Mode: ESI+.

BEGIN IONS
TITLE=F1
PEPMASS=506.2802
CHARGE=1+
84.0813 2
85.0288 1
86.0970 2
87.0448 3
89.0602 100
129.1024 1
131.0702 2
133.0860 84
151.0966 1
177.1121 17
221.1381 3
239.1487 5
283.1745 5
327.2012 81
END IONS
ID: Fragment formulas: 239.1487 C10H23O6+, 177.1121 C8H17O4+, 89.0602 C4H9O2+. C20H44NO13+; most likely C20H40O13 as [M+NH4]+. No structure assigned. Likely class: Organooxygen compounds. Estimated probability 0.96. Eluted at 175 s.
Possible structures for C20H40O13 [M+NH4]+ (probability): OCCOCCOCCOCCOCCOCCOCCOC1OC(CO)C(O)C(O)C1O (in silico), p=20% | something else, p=80%

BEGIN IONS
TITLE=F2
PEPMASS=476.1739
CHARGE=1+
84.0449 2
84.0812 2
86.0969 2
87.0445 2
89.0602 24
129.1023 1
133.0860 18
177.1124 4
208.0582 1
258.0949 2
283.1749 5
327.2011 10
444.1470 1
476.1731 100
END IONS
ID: C18H31NNaO12+; most likely C18H31NO12 as [M+Na]+. No structure assigned. Likely class: Organooxygen compounds. Another ion of the same compound would help confirm this. Estimated probability 0.92. Eluted at 168 s.

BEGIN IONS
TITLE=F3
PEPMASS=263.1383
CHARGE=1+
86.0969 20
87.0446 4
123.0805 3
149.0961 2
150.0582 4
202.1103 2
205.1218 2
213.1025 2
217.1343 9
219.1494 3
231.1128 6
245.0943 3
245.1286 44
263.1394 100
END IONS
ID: Tentative composition C14H19N2O3+. Estimated probability 0.90. Eluted at 159 s.

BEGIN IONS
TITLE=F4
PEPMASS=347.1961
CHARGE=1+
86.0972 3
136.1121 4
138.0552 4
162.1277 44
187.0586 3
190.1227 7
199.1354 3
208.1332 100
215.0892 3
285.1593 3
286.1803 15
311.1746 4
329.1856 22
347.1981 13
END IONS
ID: Fragments: 286.1803 C18H24NO2+, 208.1332 C12H18NO2+, 190.1227 C12H16NO+, 162.1277 C11H16N+, 138.0552 C7H8NO2+. C19H27N2O4+; most likely C19H26N2O4 as [M+H]+. No structure assigned. Estimated probability 0.76. Eluted at 134 s.

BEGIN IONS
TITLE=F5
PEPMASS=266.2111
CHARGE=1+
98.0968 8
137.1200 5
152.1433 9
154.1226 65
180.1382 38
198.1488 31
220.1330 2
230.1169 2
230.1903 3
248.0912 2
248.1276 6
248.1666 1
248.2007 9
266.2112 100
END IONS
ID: Fragments: 198.1488 C11H20NO2+, 180.1382 C11H18NO+, 154.1226 C9H16NO+. Ion formula C16H28NO2+; adduct and structure open. Estimated probability 0.99. Eluted at 214 s.

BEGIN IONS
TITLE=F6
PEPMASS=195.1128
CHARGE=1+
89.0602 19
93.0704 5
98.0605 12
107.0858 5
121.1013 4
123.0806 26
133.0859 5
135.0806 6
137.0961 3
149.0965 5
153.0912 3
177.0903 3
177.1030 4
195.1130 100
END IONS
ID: Assigned ions: 177.1030 C10H13N2O+, 153.0912 C9H13O2+, 107.0858 C8H11+, 98.0605 C5H8NO+, 93.0704 C7H9+. Ion formula C10H15N2O2+; adduct and structure open. Estimated probability 0.96. Eluted at 138 s.

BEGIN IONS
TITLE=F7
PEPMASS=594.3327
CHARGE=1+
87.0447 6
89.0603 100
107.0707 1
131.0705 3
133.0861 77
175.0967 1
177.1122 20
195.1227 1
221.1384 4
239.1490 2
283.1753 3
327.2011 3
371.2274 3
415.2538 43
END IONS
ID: C24H52NO15+; most likely C24H48O15 as [M+NH4]+. No structure assigned. Likely class: Organooxygen compounds. Estimated probability 0.99. Eluted at 209 s.
Possible structures for C24H48O15 [M+NH4]+ (probability): OCCOCCOCCOCCOCCOCCOCCOCCOCCOC1OC(CO)C(O)C(O)C1O (in silico), p=21% | something else, p=79%

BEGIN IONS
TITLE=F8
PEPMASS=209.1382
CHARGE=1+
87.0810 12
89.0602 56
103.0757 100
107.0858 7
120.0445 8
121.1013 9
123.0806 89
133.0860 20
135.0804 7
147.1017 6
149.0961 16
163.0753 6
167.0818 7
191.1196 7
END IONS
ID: Fragment formulas: 103.0757 C5H11O2+, 89.0602 C4H9O2+, 87.0810 C5H11O+. C9H21O5+; most likely C9H20O5 as [M+H]+. No structure assigned. Estimated probability 0.97. Eluted at 162 s.
Possible structures for C9H20O5 [M+H]+ (probability): COCCOCCOCCOCCO, p=30% | something else, p=70%

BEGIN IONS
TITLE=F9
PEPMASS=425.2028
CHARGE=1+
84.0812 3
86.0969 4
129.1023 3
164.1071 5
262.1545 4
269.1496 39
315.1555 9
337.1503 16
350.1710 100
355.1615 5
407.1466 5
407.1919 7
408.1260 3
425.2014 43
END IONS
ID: No annotation. Eluted at 187 s.

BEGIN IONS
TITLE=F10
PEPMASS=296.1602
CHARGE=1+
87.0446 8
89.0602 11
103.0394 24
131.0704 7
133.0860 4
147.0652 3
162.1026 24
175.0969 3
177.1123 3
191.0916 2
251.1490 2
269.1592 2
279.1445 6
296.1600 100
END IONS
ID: Best formula C14H21N3O4 as [M+H]+; not identified further. Eluted at 217 s.

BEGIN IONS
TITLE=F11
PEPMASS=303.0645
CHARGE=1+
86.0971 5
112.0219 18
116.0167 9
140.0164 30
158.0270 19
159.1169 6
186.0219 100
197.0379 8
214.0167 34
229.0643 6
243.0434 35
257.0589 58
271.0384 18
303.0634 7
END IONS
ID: C11H15N2O6S+; most likely C11H14N2O6S as [M+H]+. No structure assigned. Likely class: Carboxylic acids and derivatives. Estimated probability 0.96. Eluted at 126 s.

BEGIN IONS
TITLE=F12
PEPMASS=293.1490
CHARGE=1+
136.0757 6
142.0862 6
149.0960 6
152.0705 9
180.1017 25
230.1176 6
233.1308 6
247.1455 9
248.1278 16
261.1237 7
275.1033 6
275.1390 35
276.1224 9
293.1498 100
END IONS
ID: Ion formula C15H21N2O4+; adduct and structure open. Estimated probability 1.00. Eluted at 213 s.
Possible structures for C15H20N2O4 [M+H]+ (probability): Bripiodionen, CC(C)C1OC(=C2C(=O)C(CC(N)=O)N=C2O)C=CC1C, p=8% | Epiderstatin, CC1CC(C)C(O)=NC1=CC(=O)CC1CC(=O)N=C(O)C1, p=4% | something else, p=88%

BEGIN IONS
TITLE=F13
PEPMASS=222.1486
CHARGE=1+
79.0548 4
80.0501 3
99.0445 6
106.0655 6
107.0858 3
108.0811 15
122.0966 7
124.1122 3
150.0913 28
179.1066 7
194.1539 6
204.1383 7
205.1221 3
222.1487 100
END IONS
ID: Ion formula C13H20NO2+; adduct and structure open. Estimated probability 1.00. Eluted at 217 s.

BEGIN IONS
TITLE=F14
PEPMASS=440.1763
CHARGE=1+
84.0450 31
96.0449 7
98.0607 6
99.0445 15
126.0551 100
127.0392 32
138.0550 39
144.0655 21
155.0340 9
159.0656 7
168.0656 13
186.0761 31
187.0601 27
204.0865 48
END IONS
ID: C17H30NO12+; most likely C17H29NO12 as [M+H]+. No structure assigned. Likely class: Organooxygen compounds. Estimated probability 0.97. Eluted at 128 s.

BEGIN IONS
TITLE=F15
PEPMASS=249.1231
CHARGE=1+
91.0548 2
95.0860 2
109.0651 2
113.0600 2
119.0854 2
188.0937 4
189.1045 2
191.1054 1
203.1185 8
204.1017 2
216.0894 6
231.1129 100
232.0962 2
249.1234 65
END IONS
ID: C13H17N2O3+; most likely C13H16N2O3 as [M+H]+. No structure assigned. Estimated probability 0.72. Eluted at 180 s.
Possible structures for C13H16N2O3 [M+H]+ (probability): CC1=C(N2CC2)C(=O)C(CCO)=C(N2CC2)C1=O, p=7% | Cc1c(CO)c2c(n1C)C(=O)C=C(N(C)C)C2=O, p=7% | something else, p=86%

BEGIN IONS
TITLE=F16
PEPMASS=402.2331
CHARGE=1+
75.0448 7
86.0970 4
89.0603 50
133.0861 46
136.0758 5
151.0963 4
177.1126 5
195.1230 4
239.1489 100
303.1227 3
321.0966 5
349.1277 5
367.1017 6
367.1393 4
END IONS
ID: C16H36NO10+; most likely C16H32O10 as [M+NH4]+. No structure assigned. Likely class: Organooxygen compounds. Estimated probability 0.97. Eluted at 177 s.

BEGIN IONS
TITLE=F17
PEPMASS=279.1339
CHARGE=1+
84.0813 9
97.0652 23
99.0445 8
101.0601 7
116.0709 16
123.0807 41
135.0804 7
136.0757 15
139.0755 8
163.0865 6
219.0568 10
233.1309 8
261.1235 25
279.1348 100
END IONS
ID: C14H19N2O4+; most likely C14H18N2O4 as [M+H]+. No structure assigned. Estimated probability 0.82. Eluted at 127 s.

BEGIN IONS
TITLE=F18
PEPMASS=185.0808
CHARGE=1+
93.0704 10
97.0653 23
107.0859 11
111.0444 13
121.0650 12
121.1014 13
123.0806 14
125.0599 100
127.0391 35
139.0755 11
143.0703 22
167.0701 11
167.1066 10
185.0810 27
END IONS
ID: C9H13O4+; most likely C9H12O4 as [M+H]+. No structure assigned. Estimated probability 0.91. Eluted at 187 s.

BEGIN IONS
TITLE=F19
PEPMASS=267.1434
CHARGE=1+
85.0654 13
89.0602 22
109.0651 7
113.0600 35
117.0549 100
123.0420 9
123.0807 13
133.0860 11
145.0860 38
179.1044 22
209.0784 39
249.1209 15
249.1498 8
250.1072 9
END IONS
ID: C11H23O7+; most likely C11H22O7 as [M+H]+. No structure assigned. Estimated probability 0.99. Eluted at 192 s.

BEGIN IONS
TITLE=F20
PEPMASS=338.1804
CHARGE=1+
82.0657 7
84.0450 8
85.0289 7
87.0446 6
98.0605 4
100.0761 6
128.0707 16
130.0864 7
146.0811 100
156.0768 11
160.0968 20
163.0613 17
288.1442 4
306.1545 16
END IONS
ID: Peaks explained: 160.0968 C7H14NO3+, 146.0811 C6H12NO3+. C14H28NO8+; most likely C14H27NO8 as [M+H]+. No structure assigned. Likely class: Organooxygen compounds. Estimated probability 0.95. Eluted at 128 s.

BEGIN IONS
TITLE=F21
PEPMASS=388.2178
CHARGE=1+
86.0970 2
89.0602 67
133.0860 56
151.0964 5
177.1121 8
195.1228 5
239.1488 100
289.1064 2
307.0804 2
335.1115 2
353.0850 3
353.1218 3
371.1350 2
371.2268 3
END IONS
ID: C15H34NO10+; most likely C15H30O10 as [M+NH4]+. No structure assigned. Estimated probability 0.94. Eluted at 150 s.

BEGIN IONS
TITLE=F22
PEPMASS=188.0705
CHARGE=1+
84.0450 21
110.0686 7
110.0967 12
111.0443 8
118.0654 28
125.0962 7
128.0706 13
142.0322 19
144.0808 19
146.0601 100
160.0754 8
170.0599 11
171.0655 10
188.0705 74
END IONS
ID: Ion formula C11H10NO2+; adduct and structure open. Estimated probability 1.00. Eluted at 152 s.

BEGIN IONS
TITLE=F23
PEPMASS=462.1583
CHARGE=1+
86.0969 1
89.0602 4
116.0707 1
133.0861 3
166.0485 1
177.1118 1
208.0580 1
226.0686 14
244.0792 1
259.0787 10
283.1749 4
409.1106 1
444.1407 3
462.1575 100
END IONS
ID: Fragment formulas: 259.0787 C9H16NaO7+, 226.0686 C8H13NNaO5+, 208.0580 C8H11NNaO4+, 89.0602 C4H9O2+. C17H29NNaO12+; most likely C17H29NO12 as [M+Na]+. No structure assigned. Likely class: Organooxygen compounds. Estimated probability 0.99. Eluted at 126 s.

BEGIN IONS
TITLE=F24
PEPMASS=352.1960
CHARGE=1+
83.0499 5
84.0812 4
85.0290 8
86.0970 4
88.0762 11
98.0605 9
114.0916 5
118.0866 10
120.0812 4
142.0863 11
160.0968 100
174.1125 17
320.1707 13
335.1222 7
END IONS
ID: Fragments: 320.1707 C14H26NO7+, 174.1125 C8H16NO3+, 160.0968 C7H14NO3+, 142.0863 C7H12NO2+, 118.0866 C5H12NO2+, 88.0762 C4H10NO+. C15H30NO8+; most likely C15H29NO8 as [M+H]+. No structure assigned. Likely class: Organooxygen compounds. Estimated probability 0.96. Eluted at 134 s.

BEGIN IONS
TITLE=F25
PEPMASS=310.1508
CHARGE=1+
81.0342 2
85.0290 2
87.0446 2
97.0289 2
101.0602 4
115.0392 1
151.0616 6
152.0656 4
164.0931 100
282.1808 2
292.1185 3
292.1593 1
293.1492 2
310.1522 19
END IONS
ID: Ion formula C13H20N5O4+; adduct and structure open. Estimated probability 0.99. Eluted at 181 s.

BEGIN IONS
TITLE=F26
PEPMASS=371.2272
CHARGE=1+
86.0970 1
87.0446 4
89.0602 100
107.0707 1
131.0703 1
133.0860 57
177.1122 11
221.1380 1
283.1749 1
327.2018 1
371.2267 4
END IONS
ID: Ion formula C16H35O9+; adduct and structure open. Likely class: Organooxygen compounds. May be an in-source fragment. Estimated probability 0.99. Eluted at 197 s.

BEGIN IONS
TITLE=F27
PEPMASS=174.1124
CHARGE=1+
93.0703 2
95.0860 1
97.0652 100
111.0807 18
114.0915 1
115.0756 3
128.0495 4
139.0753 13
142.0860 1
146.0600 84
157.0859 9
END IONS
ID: C8H16NO3+; most likely C8H12O3 as [M+NH4]+. No structure assigned. Estimated probability 0.94. Eluted at 159 s.

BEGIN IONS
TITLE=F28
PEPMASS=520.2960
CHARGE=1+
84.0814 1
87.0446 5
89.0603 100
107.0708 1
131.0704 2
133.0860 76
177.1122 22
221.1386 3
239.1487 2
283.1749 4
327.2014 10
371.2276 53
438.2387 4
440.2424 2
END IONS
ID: Peaks explained: 371.2276 C16H35O9+, 327.2014 C14H31O8+, 177.1122 C8H17O4+, 89.0603 C4H9O2+, 87.0446 C4H7O2+. C21H46NO13+; most likely C21H42O13 as [M+NH4]+. No structure assigned. Likely class: Organooxygen compounds. Estimated probability 0.93. Eluted at 205 s.
Possible structures for C21H42O13 [M+NH4]+ (probability): OCCOCCOCCOCCOCCOCCOCCOCCOC1OCC(O)C(O)C1O (in silico), p=10% | OCCOCCOCCOCCOCCOCCOCCOCCOC1OC(CO)C(O)C1O (in silico), p=5% | something else, p=85%

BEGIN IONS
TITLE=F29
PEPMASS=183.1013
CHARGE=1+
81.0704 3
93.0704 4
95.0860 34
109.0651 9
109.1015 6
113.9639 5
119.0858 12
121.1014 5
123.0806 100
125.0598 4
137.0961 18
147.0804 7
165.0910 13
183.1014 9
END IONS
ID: Assigned ions: 165.0910 C10H13O2+, 119.0858 C9H11+, 109.1015 C8H13+, 109.0651 C7H9O+, 95.0860 C7H11+, 93.0704 C7H9+. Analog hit: Cantharidin | CC12C(=O)OC(=O)C1(C)C1CCC2O1 | [M+H]+ | delta -13.9793 | +H2 -O. That gives C10H14O3 ([M+H]+). The scaffold is a hypothesis. Eluted at 213 s.

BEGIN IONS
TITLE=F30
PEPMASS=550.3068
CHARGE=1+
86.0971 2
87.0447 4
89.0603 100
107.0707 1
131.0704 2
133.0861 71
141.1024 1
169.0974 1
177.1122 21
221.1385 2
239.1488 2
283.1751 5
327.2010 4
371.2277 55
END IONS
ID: Main product ions: 371.2277 C16H35O9+, 283.1751 C12H27O7+, 177.1122 C8H17O4+, 89.0603 C4H9O2+. C22H48NO14+; most likely C22H44O14 as [M+NH4]+. No structure assigned. Likely class: Organooxygen compounds. Estimated probability 0.99. Eluted at 194 s.
Possible structures for C22H44O14 [M+NH4]+ (probability): OCCOCCOCCOCCOCCOCCOCCOCCOC1OC(CO)C(O)C(O)C1O (in silico), p=20% | something else, p=80%

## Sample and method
Source given for the study: environmental samples
Acquired on: Q Exactive
Sample: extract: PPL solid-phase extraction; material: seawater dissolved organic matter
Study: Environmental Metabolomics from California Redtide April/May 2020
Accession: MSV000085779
